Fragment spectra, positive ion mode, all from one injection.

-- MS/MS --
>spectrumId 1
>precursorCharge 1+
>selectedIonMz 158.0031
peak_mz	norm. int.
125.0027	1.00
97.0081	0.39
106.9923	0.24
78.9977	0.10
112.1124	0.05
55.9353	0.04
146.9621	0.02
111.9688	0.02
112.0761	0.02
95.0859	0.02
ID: No annotation. Observed at 1.7 min.

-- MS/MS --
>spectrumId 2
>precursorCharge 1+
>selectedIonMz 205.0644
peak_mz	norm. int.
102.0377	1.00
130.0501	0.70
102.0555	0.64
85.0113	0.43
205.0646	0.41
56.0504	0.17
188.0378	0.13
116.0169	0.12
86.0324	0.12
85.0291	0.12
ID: The ion is C7H13N2O3S+. Class: Carboxylic acids and derivatives. Confidence 0.99. Observed at 1.8 min.
Chance of each structure for C7H12N2O3S [M+H]+: 2-[(2-methyl-1,3-thiazolidine-4-carbonyl)amino]acetic acid, CC1NC(C(=O)NCC(=O)O)CS1, p=0.18; C=CSCC(N)C(=O)NCC(=O)O (in silico), p=0.08; not listed, p=0.74
Peak assignments: 56.0504: C3H6N+; 85.0113: C4H5S+; 85.0291: C4H5O2+; 102.0377: C4H8NS+; 102.0555: C4H8NO2+; 116.0169: C4H6NOS+ loss of C3H7NO2; 130.0501: C5H8NO3+ loss of C2H5NS; 188.0378: C7H10NO3S+ loss of NH3; 205.0646: C7H13N2O3S+ precursor

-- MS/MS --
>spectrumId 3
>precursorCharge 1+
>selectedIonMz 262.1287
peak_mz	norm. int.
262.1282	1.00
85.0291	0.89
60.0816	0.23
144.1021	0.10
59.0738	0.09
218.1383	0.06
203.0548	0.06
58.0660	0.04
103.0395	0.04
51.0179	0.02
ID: CAR 4:1;O2, C11H19NO6, [M+H]+; acylcarnitine by its class-specific fragments. Only the carbons, unsaturation and extra oxygens of the chain are known. Observed at 1.9 min.
Peak assignments: 58.0660: C3H8N+; 60.0816: C3H10N+; 85.0291: C4H5O2+; 103.0395: C4H7O3+; 144.1021: C7H14NO2+; 203.0548: C8H11O6+ loss of C3H9N; 262.1282: C11H20NO6+ precursor

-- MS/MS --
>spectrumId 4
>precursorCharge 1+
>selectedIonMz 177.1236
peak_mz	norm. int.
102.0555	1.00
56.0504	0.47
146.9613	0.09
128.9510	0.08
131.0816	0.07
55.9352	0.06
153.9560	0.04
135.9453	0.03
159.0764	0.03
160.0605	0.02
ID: The ion is C7H17N2O3+. Class: Carboxylic acids and derivatives. Confidence 0.98. Observed at 1.9 min.
Peak assignments: 56.0504: C3H6N+; 102.0555: C4H8NO2+ loss of C3H9NO; 131.0816: C5H11N2O2+ loss of C2H6O

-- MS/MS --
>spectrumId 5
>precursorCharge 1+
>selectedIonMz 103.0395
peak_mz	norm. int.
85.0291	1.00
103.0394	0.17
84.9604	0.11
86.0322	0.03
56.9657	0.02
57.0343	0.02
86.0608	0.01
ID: C4H7O3+; most likely C4H6O3 as [M+H]+. No structure assigned. Confidence 0.93. Observed at 2.0 min.
Chance of each structure for C4H6O3 [M+H]+: Acetoacetic acid, CC(=O)CC(=O)O, p=0.09; 3-hydroxyoxolan-2-one, O=C1OCCC1O, p=0.06; O=C1CC(O)CO1, p=0.04; not listed, p=0.81
Peak assignments: 85.0291: C4H5O2+ loss of H2O; 103.0394: C4H7O3+ precursor

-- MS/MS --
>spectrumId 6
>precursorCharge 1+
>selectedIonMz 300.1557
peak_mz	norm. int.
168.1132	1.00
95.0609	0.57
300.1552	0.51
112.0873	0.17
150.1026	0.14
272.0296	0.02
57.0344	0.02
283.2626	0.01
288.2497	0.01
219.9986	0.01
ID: C13H22N3O5+; most likely C13H21N3O5 as [M+H]+. No structure assigned. Confidence 0.92. Observed at 2.1 min.
Chance of each structure for C13H21N3O5 [M+H]+: CCC(=O)NCCc1cn(C2OC(CO)C(O)C2O)cn1, p=0.35; not listed, p=0.65
Peak assignments: 95.0609: C5H7N2+; 112.0873: C5H10N3+; 150.1026: C8H12N3+; 168.1132: C8H14N3O+; 300.1552: C13H22N3O5+ precursor

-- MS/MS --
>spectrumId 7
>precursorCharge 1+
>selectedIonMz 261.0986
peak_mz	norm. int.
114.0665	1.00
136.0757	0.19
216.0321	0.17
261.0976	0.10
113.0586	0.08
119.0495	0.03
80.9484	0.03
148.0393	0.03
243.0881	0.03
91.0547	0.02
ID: C12H13N4O3+; most likely C12H12N4O3 as [M+H]+. No structure assigned. Confidence 0.78. Observed at 2.4 min.
Chance of each structure for C12H12N4O3 [M+H]+: CN1C(N)=NC(=O)C1C1(O)C(=O)Nc2ccccc21, p=0.36; not listed, p=0.64
Peak assignments: 114.0665: C4H8N3O+; 136.0757: C8H10NO+; 261.0976: C12H13N4O3+ precursor

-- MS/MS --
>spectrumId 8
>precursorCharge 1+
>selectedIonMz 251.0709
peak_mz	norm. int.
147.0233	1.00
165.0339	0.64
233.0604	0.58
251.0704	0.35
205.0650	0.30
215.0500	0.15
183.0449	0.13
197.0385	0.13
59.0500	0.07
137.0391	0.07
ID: Formula only (level 4): ion C16H11O3+; adduct uncertain. Observed at 2.6 min.
Peak assignments: 183.0449: C12H7O2+ loss of C4H4O; 205.0650: C15H9O+ loss of CH2O2; 233.0604: C16H9O2+ loss of H2O; 251.0704: C16H11O3+ precursor

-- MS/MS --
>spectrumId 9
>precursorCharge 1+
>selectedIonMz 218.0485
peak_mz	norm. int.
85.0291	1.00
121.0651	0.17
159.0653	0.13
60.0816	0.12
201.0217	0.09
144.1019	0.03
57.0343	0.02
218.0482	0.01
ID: Ion formula probably C8H12NO4S+. Another ion of the same compound would help confirm this. Confidence 0.72. Observed at 2.7 min.
Peak assignments: 85.0291: C4H5O2+; 121.0651: C8H9O+ loss of H3NO3S; 159.0653: C7H11O4+ loss of CHNS; 201.0217: C8H9O4S+ loss of NH3; 218.0482: C8H12NO4S+ precursor

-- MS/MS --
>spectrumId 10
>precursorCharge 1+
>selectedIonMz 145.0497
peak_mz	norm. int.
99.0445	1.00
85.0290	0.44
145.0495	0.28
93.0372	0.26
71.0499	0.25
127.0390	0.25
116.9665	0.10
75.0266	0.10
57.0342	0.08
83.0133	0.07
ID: Level 3: related to the [M+H-H2O]+ ion of Monomethyl glutaric acid, COC(=O)CCCC(=O)O, with +O (+15.9949 Da). Ion formula C6H9O4+. The formula is firmer than the structure. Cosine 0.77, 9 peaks. Observed at 3.5 min.
Peak assignments: 57.0342: C3H5O+ loss of C3H4O3; 71.0499: C4H7O+ loss of C2H2O3; 85.0290: C4H5O2+ loss of C2H4O2; 99.0445: C5H7O2+ loss of CH2O2; 127.0390: C6H7O3+ loss of H2O; 145.0495: C6H9O4+ precursor

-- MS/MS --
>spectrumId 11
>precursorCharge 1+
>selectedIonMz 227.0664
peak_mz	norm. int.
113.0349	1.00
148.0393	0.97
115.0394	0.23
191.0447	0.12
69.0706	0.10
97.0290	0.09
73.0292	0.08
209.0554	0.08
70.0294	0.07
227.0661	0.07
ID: C9H11N2O5+; most likely C9H10N2O5 as [M+H]+. No structure assigned. Confidence 0.78. Observed at 3.6 min.
Chance of each structure for C9H10N2O5 [M+H]+: O=c1ccn(C2=CC(O)C(CO)O2)c(=O)[nH]1, p=0.16; O=c1ccn(C2OC(CO)=CC2O)c(=O)[nH]1, p=0.12; O=c1ccn2c(n1)OCC1OC2C(O)C1O, p=0.04; O=c1ccn2c(n1)OC1C(CO)OC2C1O, p=0.03; not listed, p=0.65
Peak assignments: 69.0706: C5H9+; 70.0294: C3H4NO+; 73.0292: C3H5O2+; 97.0290: C5H5O2+; 113.0349: C4H5N2O2+; 148.0393: C8H6NO2+ loss of CH5NO3; 227.0661: C9H11N2O5+ precursor

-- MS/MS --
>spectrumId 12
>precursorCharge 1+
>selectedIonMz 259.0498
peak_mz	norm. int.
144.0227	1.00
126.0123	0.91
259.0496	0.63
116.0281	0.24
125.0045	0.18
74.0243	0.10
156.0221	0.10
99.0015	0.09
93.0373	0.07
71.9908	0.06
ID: C8H11N4O4S+; most likely C8H10N4O4S as [M+H]+. No structure assigned. Confidence 0.95. Observed at 3.9 min.
Chance of each structure for C8H10N4O4S [M+H]+: CON=C(C(=O)NCC(=O)O)c1csc(N)n1 (in silico), p=0.20; Nc1nc(C(C=O)=NOCC(N)C(=O)O)cs1, p=0.04; not listed, p=0.76
Peak assignments: 71.9908: C2H2NS+; 74.0243: C2H4NO2+; 99.0015: C3H3N2S+; 116.0281: C3H6N3S+; 125.0045: C4H3N3S+•; 126.0123: C4H4N3S+; 144.0227: C4H6N3OS+; 259.0496: C8H11N4O4S+ precursor

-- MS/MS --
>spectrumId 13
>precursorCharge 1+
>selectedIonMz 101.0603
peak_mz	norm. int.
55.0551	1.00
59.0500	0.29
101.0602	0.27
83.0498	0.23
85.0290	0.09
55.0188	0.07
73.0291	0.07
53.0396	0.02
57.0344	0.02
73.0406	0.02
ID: C5H9O2+; most likely C5H8O2 as [M+H]+. No structure assigned. Class: Lactones. Confidence 0.96. Observed at 4.4 min.
Chance of each structure for C5H8O2 [M+H]+: 5-valerolactone, O=C1CCCCO1, p=0.48; pent-2-enoic acid, CCC=CC(=O)O, p=0.09; 4-ethyloxetan-2-one, CCC1CC(=O)O1, p=0.05; not listed, p=0.38
Peak assignments: 55.0188: C3H3O+ loss of C2H6O; 55.0551: C4H7+ loss of CH2O2; 59.0500: C3H7O+ loss of C2H2O; 73.0291: C3H5O2+ loss of C2H4; 83.0498: C5H7O+ loss of H2O; 85.0290: C4H5O2+ loss of CH4; 101.0602: C5H9O2+ precursor

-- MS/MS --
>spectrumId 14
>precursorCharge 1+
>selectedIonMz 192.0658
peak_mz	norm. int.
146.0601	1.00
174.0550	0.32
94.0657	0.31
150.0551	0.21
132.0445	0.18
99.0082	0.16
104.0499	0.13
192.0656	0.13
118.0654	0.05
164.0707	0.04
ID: The ion is C10H10NO3+. Confidence 1.00. Observed at 4.5 min.
Peak assignments: 94.0657: C6H8N+ loss of C4H2O3; 99.0082: C4H3O3+ loss of C6H7N; 104.0499: C7H6N+ loss of C3H4O3; 118.0654: C8H8N+ loss of C2H2O3; 132.0445: C8H6NO+ loss of C2H4O2; 146.0601: C9H8NO+ loss of CH2O2; 150.0551: C8H8NO2+ loss of C2H2O; 174.0550: C10H8NO2+ loss of H2O; 192.0656: C10H10NO3+ precursor

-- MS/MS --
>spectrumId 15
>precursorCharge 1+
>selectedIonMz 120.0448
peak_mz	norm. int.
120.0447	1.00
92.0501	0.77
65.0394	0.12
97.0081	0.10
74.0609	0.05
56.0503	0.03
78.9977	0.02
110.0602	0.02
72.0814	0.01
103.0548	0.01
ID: The ion is C7H6NO+. Possibly formed in the source. Confidence 0.97. Observed at 4.5 min.
Peak assignments: 65.0394: C5H5+ loss of C2HNO; 92.0501: C6H6N+ loss of CO; 120.0447: C7H6NO+ precursor

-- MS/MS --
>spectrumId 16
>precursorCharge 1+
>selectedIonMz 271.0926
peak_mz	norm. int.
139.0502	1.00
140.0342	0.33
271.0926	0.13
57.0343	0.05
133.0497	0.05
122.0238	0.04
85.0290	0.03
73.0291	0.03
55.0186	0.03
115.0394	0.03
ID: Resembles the [M]+ spectrum of Nicotinamide riboside (NC(=O)c1ccc[n+](C2OC(CO)C(O)C2O)c1, m/z 255.0975); the precursor differs by +O. Ion formula C11H15N2O6+. The formula is firmer than the structure. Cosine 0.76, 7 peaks. Observed at 4.5 min.
Peak assignments: 55.0186: C3H3O+; 57.0343: C3H5O+; 73.0291: C3H5O2+; 85.0290: C4H5O2+; 122.0238: C6H4NO2+; 139.0502: C6H7N2O2+; 271.0926: C11H15N2O6+ precursor

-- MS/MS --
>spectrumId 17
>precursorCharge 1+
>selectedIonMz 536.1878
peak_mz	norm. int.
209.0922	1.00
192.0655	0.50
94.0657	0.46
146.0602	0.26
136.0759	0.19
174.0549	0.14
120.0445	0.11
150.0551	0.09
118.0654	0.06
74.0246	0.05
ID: C23H25F3N7O5+ fits the precursor and fragments; [M+H]+ of C23H24F3N7O5. Structure not assigned. Observed at 4.5 min.
Peak assignments: 74.0246: C2H4NO2+; 118.0654: C8H8N+; 120.0445: C7H6NO+; 136.0759: C8H10NO+; 146.0602: C9H8NO+; 150.0551: C8H8NO2+; 209.0922: C10H13N2O3+

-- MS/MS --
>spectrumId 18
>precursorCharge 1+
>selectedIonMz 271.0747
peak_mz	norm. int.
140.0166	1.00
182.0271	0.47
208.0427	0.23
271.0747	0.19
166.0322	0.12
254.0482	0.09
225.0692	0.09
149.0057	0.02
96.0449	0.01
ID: The ion is C11H15N2O4S+. Class: Carboxylic acids and derivatives. Confidence 1.00. Observed at 4.5 min.
Peak assignments: 140.0166: C6H6NOS+; 166.0322: C8H8NOS+; 182.0271: C8H8NO2S+ loss of C3H7NO2; 208.0427: C10H10NO2S+ loss of CH5NO2; 225.0692: C10H13N2O2S+ loss of CH2O2; 254.0482: C11H12NO4S+ loss of NH3; 271.0747: C11H15N2O4S+ precursor

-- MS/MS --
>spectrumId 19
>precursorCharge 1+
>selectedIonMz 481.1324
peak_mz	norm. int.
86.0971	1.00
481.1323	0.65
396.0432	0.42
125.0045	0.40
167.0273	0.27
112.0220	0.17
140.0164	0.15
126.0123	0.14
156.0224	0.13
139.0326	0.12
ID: The ion is C19H25N6O5S2+. Class: Lactams. Confidence 1.00. Observed at 4.6 min.
Chance of each structure for C19H24N6O5S2 [M+H]+: CON=C(C(=O)NC1C(=O)N2C(C(=O)[O-])C(C[N+]3(C)CCCC3)=CSC12)c1csc(N)n1, p=0.30; not listed, p=0.70
Peak assignments: 86.0971: C5H12N+; 112.0220: C5H6NS+; 125.0045: C4H3N3S+•; 126.0123: C4H4N3S+; 139.0326: C6H7N2S+; 140.0164: C6H6NOS+; 156.0224: C5H6N3OS+; 167.0273: C7H7N2OS+; 396.0432: C14H14N5O5S2+ loss of C5H11N; 481.1323: C19H25N6O5S2+ precursor

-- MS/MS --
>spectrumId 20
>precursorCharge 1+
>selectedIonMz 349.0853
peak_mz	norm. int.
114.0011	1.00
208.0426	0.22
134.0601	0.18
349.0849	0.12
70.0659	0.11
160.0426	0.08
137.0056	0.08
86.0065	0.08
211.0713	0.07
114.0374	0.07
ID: C16H17N2O5S+; most likely C16H16N2O5S as [M+H]+. No structure assigned. Class: Peptidomimetics. Confidence 0.93. Observed at 4.6 min.
Peak assignments: 70.0659: C4H8N+; 86.0065: C3H4NS+; 114.0011: C4H4NOS+; 114.0374: C5H8NS+; 134.0601: C8H8NO+; 137.0056: C7H5OS+; 160.0426: C6H10NO2S+; 208.0426: C10H10NO2S+; 211.0713: C9H11N2O4+; 349.0849: C16H17N2O5S+ precursor

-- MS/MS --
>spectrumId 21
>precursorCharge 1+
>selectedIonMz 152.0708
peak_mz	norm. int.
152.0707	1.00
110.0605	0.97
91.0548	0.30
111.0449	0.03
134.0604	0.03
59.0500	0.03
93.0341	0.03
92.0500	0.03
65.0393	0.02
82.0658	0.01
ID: The ion is C8H10NO2+. Possibly formed in the source. Confidence 1.00. Observed at 4.7 min.
Peak assignments: 91.0548: C7H7+ loss of CH3NO2; 110.0605: C6H8NO+ loss of C2H2O; 152.0707: C8H10NO2+ precursor

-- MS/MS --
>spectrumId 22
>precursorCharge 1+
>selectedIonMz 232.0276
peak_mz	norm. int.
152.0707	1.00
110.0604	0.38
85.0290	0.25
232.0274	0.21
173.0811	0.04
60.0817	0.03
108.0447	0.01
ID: The ion is C8H10NO5S+. Class: Organic sulfuric acids and derivatives. Confidence 1.00. Observed at 4.7 min.
Peak assignments: 85.0290: C4H5O2+; 110.0604: C6H8NO+; 152.0707: C8H10NO2+ loss of SO3; 232.0274: C8H10NO5S+ precursor

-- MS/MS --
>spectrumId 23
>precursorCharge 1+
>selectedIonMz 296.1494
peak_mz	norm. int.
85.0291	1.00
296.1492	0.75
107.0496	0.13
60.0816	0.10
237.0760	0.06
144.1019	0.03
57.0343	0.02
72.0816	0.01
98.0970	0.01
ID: The ion is C15H22NO5+. Class: Fatty Acyls. Confidence 1.00. Observed at 4.7 min.
Peak assignments: 60.0816: C3H10N+; 85.0291: C4H5O2+; 107.0496: C7H7O+; 237.0760: C12H13O5+ loss of C3H9N; 296.1492: C15H22NO5+ precursor

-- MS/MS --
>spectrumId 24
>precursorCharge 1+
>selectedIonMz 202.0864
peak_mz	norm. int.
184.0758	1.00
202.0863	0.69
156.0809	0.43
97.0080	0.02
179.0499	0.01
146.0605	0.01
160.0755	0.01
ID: C12H12NO2+ fits the precursor and fragments; [M+H]+ of C12H11NO2. Structure not assigned. Observed at 4.7 min.
Peak assignments: 156.0809: C11H10N+ loss of CH2O2; 184.0758: C12H10NO+ loss of H2O; 202.0863: C12H12NO2+ precursor

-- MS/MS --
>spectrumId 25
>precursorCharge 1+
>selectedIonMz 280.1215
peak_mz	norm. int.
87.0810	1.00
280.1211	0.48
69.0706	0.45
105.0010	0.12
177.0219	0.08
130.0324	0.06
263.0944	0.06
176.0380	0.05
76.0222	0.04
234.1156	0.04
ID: The ion is C11H22NO5S+. Class: Carboxylic acids and derivatives. Confidence 1.00. Observed at 4.8 min.
Peak assignments: 69.0706: C5H9+; 76.0222: C2H6NS+; 87.0810: C5H11O+; 105.0010: C3H5O2S+; 130.0324: C5H8NOS+; 176.0380: C6H10NO3S+; 177.0219: C6H9O4S+; 280.1211: C11H22NO5S+ precursor

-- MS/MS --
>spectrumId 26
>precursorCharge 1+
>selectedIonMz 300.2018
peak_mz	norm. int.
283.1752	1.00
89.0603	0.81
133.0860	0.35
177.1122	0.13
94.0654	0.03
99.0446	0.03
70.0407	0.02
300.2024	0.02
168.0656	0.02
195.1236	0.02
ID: [M+NH4]+ of C12H26O7: Hexaethylene glycol, OCCOCCOCCOCCOCCOCCO. Class: Organooxygen compounds. Confidence 0.93. Observed at 4.8 min.
Chance of each structure for C12H26O7 [M+NH4]+: Hexaethylene glycol, OCCOCCOCCOCCOCCOCCO, p=0.93; not listed, p=0.07
Peak assignments: 89.0603: C4H9O2+; 133.0860: C6H13O3+; 283.1752: C12H27O7+ loss of NH3; 300.2024: C12H30NO7+ precursor

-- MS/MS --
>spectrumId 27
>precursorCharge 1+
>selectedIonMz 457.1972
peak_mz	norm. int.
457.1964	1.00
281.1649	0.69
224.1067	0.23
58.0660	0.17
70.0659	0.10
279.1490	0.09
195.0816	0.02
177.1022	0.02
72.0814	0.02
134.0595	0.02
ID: C24H29N2O7+; most likely C24H28N2O7 as [M+H]+. No structure assigned. Class: Organooxygen compounds. Confidence 0.91. Observed at 4.8 min.
Chance of each structure for C24H28N2O7 [M+H]+: 8-hydroxymianserin glucuronide, CN1CCN2c3ccc(OC4OC(C(=O)O)C(O)C(O)C4O)cc3Cc3ccccc3C2C1, p=0.48; CN1CCN2c3ccccc3Cc3cc(OC4OC(C(=O)O)C(O)C(O)C4O)ccc3C2C1, p=0.14; not listed, p=0.38
Peak assignments: 58.0660: C3H8N+; 70.0659: C4H8N+; 281.1649: C18H21N2O+; 457.1964: C24H29N2O7+ precursor

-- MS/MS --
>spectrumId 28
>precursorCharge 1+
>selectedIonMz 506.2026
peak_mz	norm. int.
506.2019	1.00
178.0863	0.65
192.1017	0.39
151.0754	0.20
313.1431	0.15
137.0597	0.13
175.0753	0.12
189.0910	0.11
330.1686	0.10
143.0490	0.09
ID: C25H32NO10+; most likely C25H31NO10 as [M+H]+. No structure assigned. Class: Isoquinolines and derivatives. Confidence 1.00. Observed at 4.8 min.
Peak assignments: 137.0597: C8H9O2+; 143.0490: C10H7O+; 151.0754: C9H11O2+; 175.0753: C11H11O2+; 178.0863: C10H12NO2+; 189.0910: C12H13O2+; 192.1017: C11H14NO2+; 330.1686: C16H26O7+•; 506.2019: C25H32NO10+ precursor

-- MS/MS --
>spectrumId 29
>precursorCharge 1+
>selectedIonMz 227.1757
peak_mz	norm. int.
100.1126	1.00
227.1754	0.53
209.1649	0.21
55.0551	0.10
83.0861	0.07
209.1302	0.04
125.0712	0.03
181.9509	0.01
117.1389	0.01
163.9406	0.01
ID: The ion is C12H23N2O2+. Confidence 1.00. Observed at 4.9 min.
Peak assignments: 55.0551: C4H7+; 83.0861: C6H11+; 100.1126: C6H14N+; 209.1649: C12H21N2O+ loss of H2O; 227.1754: C12H23N2O2+ precursor

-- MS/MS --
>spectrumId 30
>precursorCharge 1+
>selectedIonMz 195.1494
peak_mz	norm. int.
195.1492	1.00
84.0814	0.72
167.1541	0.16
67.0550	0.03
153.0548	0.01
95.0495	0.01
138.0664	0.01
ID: The ion is C11H19N2O+. Confidence 0.99. Observed at 4.9 min.
Peak assignments: 84.0814: C5H10N+; 167.1541: C10H19N2+ loss of CO; 195.1492: C11H19N2O+ precursor

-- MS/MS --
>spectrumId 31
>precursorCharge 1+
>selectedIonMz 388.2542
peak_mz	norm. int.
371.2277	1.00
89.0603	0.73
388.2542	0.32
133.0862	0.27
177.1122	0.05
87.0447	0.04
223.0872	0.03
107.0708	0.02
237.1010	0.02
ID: [M+NH4]+ of C16H34O9: Octaethylene glycol, OCCOCCOCCOCCOCCOCCOCCOCCO. Class: Organooxygen compounds. Confidence 0.92. Observed at 4.9 min.
Chance of each structure for C16H34O9 [M+NH4]+: Octaethylene glycol, OCCOCCOCCOCCOCCOCCOCCOCCO, p=0.92; not listed, p=0.08
Peak assignments: 87.0447: C4H7O2+; 89.0603: C4H9O2+; 133.0862: C6H13O3+; 177.1122: C8H17O4+; 371.2277: C16H35O9+ loss of NH3; 388.2542: C16H38NO9+ precursor

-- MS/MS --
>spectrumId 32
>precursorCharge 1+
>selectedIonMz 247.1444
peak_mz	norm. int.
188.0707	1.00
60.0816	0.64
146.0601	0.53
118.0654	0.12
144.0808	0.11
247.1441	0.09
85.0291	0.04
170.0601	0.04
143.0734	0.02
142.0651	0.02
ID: Hypaphorine, C14H18N2O2, [M+H]+, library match (level 2). SMILES C[N+](C)(C)C(Cc1c[nH]c2ccccc12)C(=O)[O-]. Class: Organic acids and derivatives > Carboxylic acids and derivatives. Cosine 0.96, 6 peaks. Observed at 5.0 min.
Peak assignments: 60.0816: C3H10N+ protonated trimethylamine; 118.0654: C8H8N+; 144.0808: C10H10N+; 146.0601: C9H8NO+; 170.0601: C11H8NO+ loss of C3H11NO; 188.0707: C11H10NO2+ loss of C3H9N; 247.1441: C14H19N2O2+ precursor

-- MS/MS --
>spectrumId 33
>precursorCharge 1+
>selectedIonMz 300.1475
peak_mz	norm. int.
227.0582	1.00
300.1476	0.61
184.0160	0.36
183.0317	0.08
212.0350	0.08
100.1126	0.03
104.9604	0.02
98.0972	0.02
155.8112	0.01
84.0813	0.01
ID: [M+H]+ of C14H22ClN3O2: Metoclopramide, CCN(CC)CCNC(=O)c1cc(Cl)c(N)cc1OC. Class: Benzene and substituted derivatives. Confidence 0.96. Observed at 5.1 min.
Chance of each structure for C14H22ClN3O2 [M+H]+: Metoclopramide, CCN(CC)CCNC(=O)c1cc(Cl)c(N)cc1OC, p=0.96; not listed, p=0.04
Peak assignments: 183.0317: C8H8ClN2O+; 184.0160: C8H7ClNO2+; 227.0582: C10H12ClN2O2+ loss of C4H11N; 300.1476: C14H23ClN3O2+ precursor

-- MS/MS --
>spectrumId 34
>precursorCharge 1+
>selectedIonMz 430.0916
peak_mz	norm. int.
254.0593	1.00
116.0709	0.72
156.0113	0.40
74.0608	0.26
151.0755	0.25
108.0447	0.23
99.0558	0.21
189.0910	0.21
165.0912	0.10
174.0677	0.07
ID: C16H20N3O9S+; most likely C16H19N3O9S as [M+H]+. No structure assigned. Confidence 0.95. Observed at 5.2 min.
Chance of each structure for C16H19N3O9S [M+H]+: Cc1cc(N(C2OC(C(=O)O)C(O)C(O)C2O)S(=O)(=O)c2ccc(N)cc2)no1, p=0.43; Cc1cc(NS(=O)(=O)c2ccc(NC3OC(C(=O)O)C(O)C(O)C3O)cc2)no1 (in silico), p=0.07; Cc1cc(N(C(=O)C2OC(O)C(O)C(O)C2O)S(=O)(=O)c2ccc(N)cc2)no1, p=0.04; not listed, p=0.46
Peak assignments: 74.0608: C3H8NO+; 99.0558: C4H7N2O+; 108.0447: C6H6NO+; 116.0709: C5H10NO2+; 151.0755: C9H11O2+; 156.0113: C6H6NO2S+; 165.0912: C10H13O2+; 174.0677: C9H8N3O+; 189.0910: C12H13O2+; 254.0593: C15H10O4+•

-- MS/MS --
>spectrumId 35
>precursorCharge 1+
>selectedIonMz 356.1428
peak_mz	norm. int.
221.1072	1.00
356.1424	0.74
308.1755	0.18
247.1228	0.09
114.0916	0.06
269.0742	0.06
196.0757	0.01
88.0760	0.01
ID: C19H22N3O2S+; most likely C19H21N3O2S as [M+H]+. No structure assigned. Class: Benzothiazepines. Confidence 0.98. Observed at 5.2 min.
Chance of each structure for C19H21N3O2S [M+H]+: O=S1c2ccccc2N=C(N2CCN(CCO)CC2)c2ccccc21 (in silico), p=0.22; not listed, p=0.78
Peak assignments: 114.0916: C6H12NO+; 221.1072: C15H13N2+; 356.1424: C19H22N3O2S+ precursor

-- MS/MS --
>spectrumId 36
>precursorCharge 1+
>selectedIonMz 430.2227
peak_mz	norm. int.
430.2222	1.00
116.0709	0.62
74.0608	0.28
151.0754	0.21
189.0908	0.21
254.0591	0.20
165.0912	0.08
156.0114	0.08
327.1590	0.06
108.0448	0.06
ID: The ion is C24H32NO6+. Class: Isoquinolines and derivatives. Confidence 1.00. Observed at 5.2 min.
Chance of each structure for C24H31NO6 [M]+: COc1ccc(CC2c3cc(OC)c(OC)cc3CC[N+]2(C)CCC(=O)[O-])cc1OC, p=0.51; not listed, p=0.49
Peak assignments: 74.0608: C3H8NO+; 108.0448: C6H6NO+; 116.0709: C5H10NO2+; 151.0754: C9H11O2+; 165.0912: C10H13O2+; 189.0908: C12H13O2+; 254.0591: C15H10O4+•; 430.2222: C24H32NO6+ precursor

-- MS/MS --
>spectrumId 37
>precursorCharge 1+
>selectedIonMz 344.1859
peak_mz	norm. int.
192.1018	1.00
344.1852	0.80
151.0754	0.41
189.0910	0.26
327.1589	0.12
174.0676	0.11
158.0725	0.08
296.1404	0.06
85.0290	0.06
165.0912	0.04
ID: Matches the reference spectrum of Tetrahydropapaverine. Formula C20H25NO4, ion [M+H]+, structure c1(OC)cc2c(cc1OC)C(Cc1ccc(OC)c(OC)c1)NCC2. (Organoheterocyclic compounds / Isoquinolines and derivatives). Observed at 5.2 min.
Peak assignments: 151.0754: C9H11O2+; 165.0912: C10H13O2+; 174.0676: C11H10O2+•; 189.0910: C12H13O2+; 192.1018: C11H14NO2+; 344.1852: C20H26NO4+ precursor

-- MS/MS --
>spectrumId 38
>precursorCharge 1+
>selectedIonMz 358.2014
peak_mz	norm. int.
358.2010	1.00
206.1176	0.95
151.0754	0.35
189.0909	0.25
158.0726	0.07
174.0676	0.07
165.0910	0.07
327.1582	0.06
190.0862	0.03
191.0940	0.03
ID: [M+H]+, C21H27NO4, COc1ccc(CC2c3cc(OC)c(OC)cc3CCN2C)cc1OC, Laudanosine [level 2] Regioisomers cannot be ruled out by MS2. Belongs to Organoheterocyclic compounds / Isoquinolines and derivatives. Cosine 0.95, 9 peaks. Observed at 5.2 min.
Peak assignments: 151.0754: C9H11O2+; 165.0910: C10H13O2+; 189.0909: C12H13O2+; 206.1176: C12H16NO2+; 358.2010: C21H28NO4+ precursor

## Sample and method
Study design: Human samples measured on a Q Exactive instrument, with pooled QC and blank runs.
Run type: pooled QC
Method: Q Exactive
Dataset: data grenoble-08-06-2020-blabla
